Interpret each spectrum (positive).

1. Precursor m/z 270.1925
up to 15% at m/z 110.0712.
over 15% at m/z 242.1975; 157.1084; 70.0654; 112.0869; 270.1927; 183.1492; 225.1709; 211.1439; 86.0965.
Ion formula C12H24N5O2+; adduct and structure open. Likely class: Carboxylic acids and derivatives. Estimated probability 0.99. RT 0.8 min.
Peak formulas, by exact mass: m/z 70.0654 C4H8N+; m/z 86.0965 C5H12N+; m/z 110.0712 C5H8N3+; m/z 112.0869 C5H10N3+; m/z 157.1084 C6H13N4O+; m/z 183.1492 C10H19N2O+; m/z 211.1439 C11H19N2O2+; m/z 225.1709 C11H21N4O+; m/z 242.1975 C11H24N5O+; m/z 270.1927 precursor

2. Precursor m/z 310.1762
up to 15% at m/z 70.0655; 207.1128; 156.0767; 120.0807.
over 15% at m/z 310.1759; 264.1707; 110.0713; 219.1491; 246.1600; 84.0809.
C15H24N3O4+; most likely C15H23N3O4 as [M+H]+. No structure assigned. Estimated probability 0.87. RT 0.8 min.
Peak formulas, by exact mass: m/z 70.0655 C4H8N+; m/z 84.0809 C5H10N+; m/z 110.0713 C5H8N3+; m/z 120.0807 C8H10N+; m/z 156.0767 C6H10N3O2+; m/z 207.1128 C11H15N2O2+; m/z 219.1491 C13H19N2O+; m/z 246.1600 C14H20N3O+; m/z 264.1707 C14H22N3O2+; m/z 310.1759 precursor

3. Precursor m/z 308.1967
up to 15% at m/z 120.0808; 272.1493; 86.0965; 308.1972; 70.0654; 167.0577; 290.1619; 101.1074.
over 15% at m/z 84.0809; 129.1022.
Ion formula C16H26N3O3+; adduct and structure open. Likely class: Carboxylic acids and derivatives. Estimated probability 1.00. RT 0.8 min.
Peak formulas, by exact mass: m/z 70.0654 C4H8N+; m/z 84.0809 C5H10N+; m/z 86.0965 C5H12N+; m/z 101.1074 C5H13N2+; m/z 120.0808 C8H10N+; m/z 129.1022 C6H13N2O+; m/z 308.1972 precursor

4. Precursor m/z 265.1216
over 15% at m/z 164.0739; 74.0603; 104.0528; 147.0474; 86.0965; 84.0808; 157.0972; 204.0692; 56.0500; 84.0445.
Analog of Thr-Met (CSCCC(NC(=O)C(N)C(C)O)C(=O)O); mass difference +14.0157, +CH2. 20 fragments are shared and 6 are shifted. Likely C10H20N2O4S, observed as [M+H]+. Reads as one more CH2 (methylated form or homolog). The formula is firmer than the structure. RT 0.9 min.
Peak formulas, by exact mass: m/z 56.0500 C3H6N+; m/z 74.0603 C3H8NO+; m/z 84.0445 C4H6NO+; m/z 84.0808 C5H10N+; m/z 86.0965 C5H12N+; m/z 104.0528 C4H10NS+; m/z 147.0474 C6H11O2S+; m/z 157.0972 C7H13N2O2+; m/z 164.0739 C6H14NO2S+; m/z 204.0692 C8H14NO3S+

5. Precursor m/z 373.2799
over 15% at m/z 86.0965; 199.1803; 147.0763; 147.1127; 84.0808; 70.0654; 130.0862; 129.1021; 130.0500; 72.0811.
[M+H]+ of C18H36N4O4. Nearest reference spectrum isoleucylisoleucyllysine, CCC(C)C(N)C(=O)NC(C(=O)NC(CCCCN)C(=O)O)C(C)CC; the fit is partial, so an isomer is as likely. Class: Polypeptides. RT 0.9 min.
Peak formulas, by exact mass: m/z 70.0654 C4H8N+; m/z 72.0811 C4H10N+; m/z 84.0808 C5H10N+; m/z 86.0965 C5H12N+; m/z 129.1021 C6H13N2O+; m/z 130.0500 C5H8NO3+; m/z 130.0862 C6H12NO2+; m/z 147.1127 C6H15N2O2+; m/z 199.1803 C11H23N2O+

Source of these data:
Source given for the study: environmental samples
Instrument: Q Exactive
Method: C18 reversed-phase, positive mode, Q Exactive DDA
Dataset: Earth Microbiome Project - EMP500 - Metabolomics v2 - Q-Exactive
